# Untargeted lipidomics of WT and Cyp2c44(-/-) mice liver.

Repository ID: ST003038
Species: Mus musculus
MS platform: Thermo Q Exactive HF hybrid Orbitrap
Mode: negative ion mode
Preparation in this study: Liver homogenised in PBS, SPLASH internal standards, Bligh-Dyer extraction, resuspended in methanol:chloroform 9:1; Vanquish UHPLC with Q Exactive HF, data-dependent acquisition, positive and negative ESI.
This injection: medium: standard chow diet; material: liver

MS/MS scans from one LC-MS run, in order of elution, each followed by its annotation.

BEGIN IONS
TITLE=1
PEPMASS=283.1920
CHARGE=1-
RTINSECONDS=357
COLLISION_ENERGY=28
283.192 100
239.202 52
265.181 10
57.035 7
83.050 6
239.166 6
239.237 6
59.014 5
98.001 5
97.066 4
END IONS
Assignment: Ion C16H27O4-, likely [M-H]- of C16H28O4; structure open. Confidence 0.89.

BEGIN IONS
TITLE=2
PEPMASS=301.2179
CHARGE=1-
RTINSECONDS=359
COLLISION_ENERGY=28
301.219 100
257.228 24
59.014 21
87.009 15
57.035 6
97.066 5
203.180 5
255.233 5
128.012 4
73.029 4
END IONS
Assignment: Ion formula C20H29O2-; adduct and structure open. This ion alone may not settle the call. Confidence 0.96.

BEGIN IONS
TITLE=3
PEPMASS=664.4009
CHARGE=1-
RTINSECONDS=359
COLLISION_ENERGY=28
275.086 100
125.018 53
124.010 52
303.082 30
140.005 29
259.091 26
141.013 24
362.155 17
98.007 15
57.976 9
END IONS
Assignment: Not annotated.

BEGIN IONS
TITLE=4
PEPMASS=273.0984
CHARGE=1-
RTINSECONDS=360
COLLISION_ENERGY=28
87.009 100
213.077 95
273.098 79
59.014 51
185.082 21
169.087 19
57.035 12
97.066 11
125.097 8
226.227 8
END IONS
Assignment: Assigned ions: 213.077 C10H13O5-, 185.082 C9H13O4-, 87.009 C3H3O3-, 59.014 C2H3O2-. Ion formula C12H17O7-; adduct and structure open. Confidence 0.99.

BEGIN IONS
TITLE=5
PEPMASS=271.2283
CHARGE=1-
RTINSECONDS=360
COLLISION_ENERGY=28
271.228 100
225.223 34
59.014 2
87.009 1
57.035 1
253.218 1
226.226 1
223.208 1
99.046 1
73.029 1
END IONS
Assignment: Ion formula C16H31O3-; adduct and structure open. Confidence 1.00.

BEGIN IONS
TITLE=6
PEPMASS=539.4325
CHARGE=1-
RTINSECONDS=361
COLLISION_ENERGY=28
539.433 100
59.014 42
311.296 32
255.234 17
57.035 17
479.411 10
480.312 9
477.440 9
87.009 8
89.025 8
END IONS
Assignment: Ion formula C32H59O6-; adduct and structure open. Confidence 0.93.

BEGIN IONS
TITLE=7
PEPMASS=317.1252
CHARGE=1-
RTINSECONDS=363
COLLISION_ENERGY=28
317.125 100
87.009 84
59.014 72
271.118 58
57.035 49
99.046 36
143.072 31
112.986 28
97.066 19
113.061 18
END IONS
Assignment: Ion formula C14H21O8-; adduct and structure open. Confidence 0.94.

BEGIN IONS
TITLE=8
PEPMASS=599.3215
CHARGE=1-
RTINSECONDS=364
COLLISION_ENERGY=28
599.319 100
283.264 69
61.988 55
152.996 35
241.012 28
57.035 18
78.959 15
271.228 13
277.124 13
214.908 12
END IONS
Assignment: Ion formula C27H52O12P-; adduct and structure open. Confidence 0.99.

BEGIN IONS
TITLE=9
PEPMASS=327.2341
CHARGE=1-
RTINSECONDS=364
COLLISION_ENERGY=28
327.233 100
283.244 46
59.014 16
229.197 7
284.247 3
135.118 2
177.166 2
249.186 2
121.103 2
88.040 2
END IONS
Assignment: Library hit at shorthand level: FA 22:6 | C22H32O2 | [M-H]-. The chain is known only by its carbons and double bonds.

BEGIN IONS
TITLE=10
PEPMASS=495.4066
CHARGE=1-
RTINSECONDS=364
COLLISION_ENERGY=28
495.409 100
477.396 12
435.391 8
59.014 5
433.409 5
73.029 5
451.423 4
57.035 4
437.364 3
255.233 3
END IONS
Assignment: Assigned ions: 477.396 C30H53O4-, 437.364 C27H49O4-, 255.233 C16H31O2-, 73.029 C3H5O2-, 59.014 C2H3O2-, 57.035 C3H5O-. Ion formula C30H55O5-; adduct and structure open. Confidence 0.99.

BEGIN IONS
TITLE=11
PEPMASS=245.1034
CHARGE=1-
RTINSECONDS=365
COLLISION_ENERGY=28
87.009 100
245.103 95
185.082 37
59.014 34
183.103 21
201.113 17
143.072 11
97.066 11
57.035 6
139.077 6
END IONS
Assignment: Peaks explained: 185.082 C9H13O4-, 87.009 C3H3O3-. Ion formula C11H17O6-; adduct and structure open. Confidence 1.00.

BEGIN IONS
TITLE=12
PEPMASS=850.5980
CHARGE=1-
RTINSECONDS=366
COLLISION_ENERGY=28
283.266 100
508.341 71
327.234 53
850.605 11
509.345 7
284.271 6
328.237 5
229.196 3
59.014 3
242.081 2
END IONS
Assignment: No confident match or formula.

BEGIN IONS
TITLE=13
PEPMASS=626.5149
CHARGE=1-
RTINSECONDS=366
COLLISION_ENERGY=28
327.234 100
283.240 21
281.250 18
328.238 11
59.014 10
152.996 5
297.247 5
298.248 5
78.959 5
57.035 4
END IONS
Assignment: Not annotated.

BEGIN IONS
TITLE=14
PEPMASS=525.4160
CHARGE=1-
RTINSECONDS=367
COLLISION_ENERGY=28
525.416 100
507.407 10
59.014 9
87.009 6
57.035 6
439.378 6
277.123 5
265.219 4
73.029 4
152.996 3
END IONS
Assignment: Fragment formulas: 507.407 C31H55O5-, 87.009 C3H3O3-, 59.014 C2H3O2-, 57.035 C3H5O-. Best ion formula, uncertain: C31H57O6-. Confidence 0.81.

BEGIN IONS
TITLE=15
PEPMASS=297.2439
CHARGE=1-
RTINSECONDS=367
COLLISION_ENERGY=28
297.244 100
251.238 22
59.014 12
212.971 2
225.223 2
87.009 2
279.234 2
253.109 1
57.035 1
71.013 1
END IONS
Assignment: Peaks explained: 251.238 C17H31O-, 225.223 C15H29O-, 59.014 C2H3O2-. Ion formula C18H33O3-; adduct and structure open. Confidence 1.00.

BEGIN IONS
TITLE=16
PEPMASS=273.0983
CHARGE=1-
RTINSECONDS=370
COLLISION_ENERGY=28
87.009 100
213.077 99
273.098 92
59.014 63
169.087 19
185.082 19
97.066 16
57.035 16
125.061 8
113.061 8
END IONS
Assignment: Ion formula C12H17O7-; adduct and structure open. Confidence 0.99.

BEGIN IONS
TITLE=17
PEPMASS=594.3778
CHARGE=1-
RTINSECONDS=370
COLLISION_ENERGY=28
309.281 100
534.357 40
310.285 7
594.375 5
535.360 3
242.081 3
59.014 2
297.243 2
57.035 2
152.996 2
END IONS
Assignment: lysophosphatidylcholine; LPC 20:1; C28H56NO7P; [M+HCOO]-.

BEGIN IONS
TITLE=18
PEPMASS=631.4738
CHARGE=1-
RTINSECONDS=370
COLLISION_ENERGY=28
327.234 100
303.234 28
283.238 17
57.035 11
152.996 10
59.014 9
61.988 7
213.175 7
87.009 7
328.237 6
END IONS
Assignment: Ion formula C42H63O4-; adduct and structure open. Confidence 0.98.

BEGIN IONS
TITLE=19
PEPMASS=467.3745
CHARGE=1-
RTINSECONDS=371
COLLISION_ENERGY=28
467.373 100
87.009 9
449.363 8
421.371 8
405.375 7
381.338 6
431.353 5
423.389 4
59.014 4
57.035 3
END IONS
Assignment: Ion formula C28H51O5-; adduct and structure open. Confidence 0.99.

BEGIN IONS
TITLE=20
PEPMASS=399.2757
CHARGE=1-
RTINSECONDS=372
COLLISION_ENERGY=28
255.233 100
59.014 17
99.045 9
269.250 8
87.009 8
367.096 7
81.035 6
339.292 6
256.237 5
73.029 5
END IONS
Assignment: Main product ions: 269.250 C17H33O2-, 255.233 C16H31O2-, 99.045 C5H7O2-, 59.014 C2H3O2-. Ion formula C22H39O6-; adduct and structure open. Confidence 1.00.

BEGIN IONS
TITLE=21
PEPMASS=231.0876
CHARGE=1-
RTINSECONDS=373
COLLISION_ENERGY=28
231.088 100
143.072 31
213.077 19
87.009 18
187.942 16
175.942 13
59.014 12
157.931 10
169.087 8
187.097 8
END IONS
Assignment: Ion formula C10H15O6-; adduct and structure open. Confidence 0.99.

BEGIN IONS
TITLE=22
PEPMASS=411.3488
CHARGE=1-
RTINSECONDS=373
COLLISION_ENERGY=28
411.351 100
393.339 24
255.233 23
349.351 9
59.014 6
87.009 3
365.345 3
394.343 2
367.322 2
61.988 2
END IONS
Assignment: Fragments: 393.339 C25H45O3-, 255.233 C16H31O2-, 59.014 C2H3O2-. Ion formula C25H47O4-; adduct and structure open. Confidence 1.00.

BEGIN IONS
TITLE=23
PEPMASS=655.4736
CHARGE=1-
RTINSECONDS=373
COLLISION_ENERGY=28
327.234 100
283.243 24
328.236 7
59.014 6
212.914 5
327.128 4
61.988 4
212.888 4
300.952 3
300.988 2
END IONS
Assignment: Assigned ions: 327.234 C22H31O2-, 283.243 C21H31-, 59.014 C2H3O2-. Ion formula C44H63O4-; adduct and structure open. Confidence 1.00.

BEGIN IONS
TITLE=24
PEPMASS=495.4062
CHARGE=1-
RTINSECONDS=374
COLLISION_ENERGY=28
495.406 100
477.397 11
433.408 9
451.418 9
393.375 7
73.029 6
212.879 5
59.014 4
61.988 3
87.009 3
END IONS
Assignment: Main product ions: 477.397 C30H53O4-, 433.408 C29H53O2-. Ion formula C30H55O5-; adduct and structure open. Confidence 0.98.

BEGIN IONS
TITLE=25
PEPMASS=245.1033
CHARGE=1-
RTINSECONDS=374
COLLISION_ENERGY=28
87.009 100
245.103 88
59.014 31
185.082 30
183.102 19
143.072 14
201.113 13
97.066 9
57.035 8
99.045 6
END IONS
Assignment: Ion formula C11H17O6-; adduct and structure open. Confidence 1.00.

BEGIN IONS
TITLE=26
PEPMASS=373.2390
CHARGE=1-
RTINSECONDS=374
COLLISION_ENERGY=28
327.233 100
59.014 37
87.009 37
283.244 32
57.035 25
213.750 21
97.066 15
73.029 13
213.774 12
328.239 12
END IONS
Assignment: Ion formula C23H33O4-; adduct and structure open. Confidence 0.99.

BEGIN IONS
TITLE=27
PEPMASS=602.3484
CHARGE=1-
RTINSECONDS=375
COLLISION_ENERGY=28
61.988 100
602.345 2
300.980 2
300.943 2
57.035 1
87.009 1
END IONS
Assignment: No annotation.

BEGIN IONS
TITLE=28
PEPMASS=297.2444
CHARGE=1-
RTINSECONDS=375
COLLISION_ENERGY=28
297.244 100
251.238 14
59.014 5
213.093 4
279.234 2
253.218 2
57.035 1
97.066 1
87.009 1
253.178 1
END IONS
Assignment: Ion formula C18H33O3-; adduct and structure open. May be an in-source fragment. Confidence 1.00.

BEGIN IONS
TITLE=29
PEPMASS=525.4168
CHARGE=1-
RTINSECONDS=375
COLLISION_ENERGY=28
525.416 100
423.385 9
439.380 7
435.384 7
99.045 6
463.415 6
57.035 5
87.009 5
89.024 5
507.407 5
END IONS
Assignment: Ion formula C31H57O6-; adduct and structure open. Confidence 0.98.

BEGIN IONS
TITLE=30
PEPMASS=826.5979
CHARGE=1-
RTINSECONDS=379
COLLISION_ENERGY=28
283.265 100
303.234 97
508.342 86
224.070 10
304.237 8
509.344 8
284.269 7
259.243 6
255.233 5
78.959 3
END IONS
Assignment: Unassigned.

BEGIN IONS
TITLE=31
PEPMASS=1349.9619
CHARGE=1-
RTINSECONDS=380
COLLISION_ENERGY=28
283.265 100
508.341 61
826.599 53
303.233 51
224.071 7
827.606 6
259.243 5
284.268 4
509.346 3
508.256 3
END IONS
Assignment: Not annotated.

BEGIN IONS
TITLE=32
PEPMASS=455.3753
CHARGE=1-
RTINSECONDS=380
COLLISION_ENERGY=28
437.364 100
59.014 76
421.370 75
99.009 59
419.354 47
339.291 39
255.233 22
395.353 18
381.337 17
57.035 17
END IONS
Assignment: Ion formula C27H51O5-; adduct and structure open. Confidence 0.99.

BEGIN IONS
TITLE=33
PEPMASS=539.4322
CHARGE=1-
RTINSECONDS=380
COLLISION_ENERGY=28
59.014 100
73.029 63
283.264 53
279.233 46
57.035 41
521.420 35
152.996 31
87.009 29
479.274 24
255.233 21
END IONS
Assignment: Ion formula C32H59O6-; adduct and structure open. Confidence 0.93.

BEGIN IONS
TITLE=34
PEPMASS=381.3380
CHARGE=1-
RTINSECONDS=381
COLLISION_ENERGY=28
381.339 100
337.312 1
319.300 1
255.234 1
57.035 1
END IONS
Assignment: Ion formula C24H45O3-; adduct and structure open. Confidence 0.98.
Chance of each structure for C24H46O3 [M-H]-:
- 7% 2-methoxytricos-16-enoic acid, CCCCCCC=CCCCCCCCCCCCCCC(OC)C(=O)O
- 3% 1-oxooctan-2-yl hexadecanoate, CCCCCCCCCCCCCCCC(=O)OC(C=O)CCCCCC
- 90% not listed

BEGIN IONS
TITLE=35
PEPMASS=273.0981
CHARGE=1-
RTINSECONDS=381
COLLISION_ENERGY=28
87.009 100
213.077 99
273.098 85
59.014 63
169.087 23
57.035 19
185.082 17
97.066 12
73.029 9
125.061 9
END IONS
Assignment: Ion formula C12H17O7-; adduct and structure open. Confidence 0.99.

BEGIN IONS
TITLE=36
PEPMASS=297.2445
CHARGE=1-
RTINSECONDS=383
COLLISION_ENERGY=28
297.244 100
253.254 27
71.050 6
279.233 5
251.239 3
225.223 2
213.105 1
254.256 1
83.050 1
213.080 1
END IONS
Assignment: Ion formula C18H33O3-; adduct and structure open. May be an in-source fragment. Confidence 1.00.

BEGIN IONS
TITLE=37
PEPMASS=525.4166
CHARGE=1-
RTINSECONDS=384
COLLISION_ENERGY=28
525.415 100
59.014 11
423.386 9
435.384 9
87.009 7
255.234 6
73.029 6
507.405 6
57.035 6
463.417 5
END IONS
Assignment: Main product ions: 435.384 C28H51O3-, 423.386 C27H51O3-, 59.014 C2H3O2-. Ion formula C31H57O6-; adduct and structure open. Confidence 0.98.

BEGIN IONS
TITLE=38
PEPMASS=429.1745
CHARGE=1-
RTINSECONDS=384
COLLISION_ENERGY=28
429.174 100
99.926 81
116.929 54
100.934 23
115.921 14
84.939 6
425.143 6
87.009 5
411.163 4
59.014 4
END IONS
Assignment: Unknown.
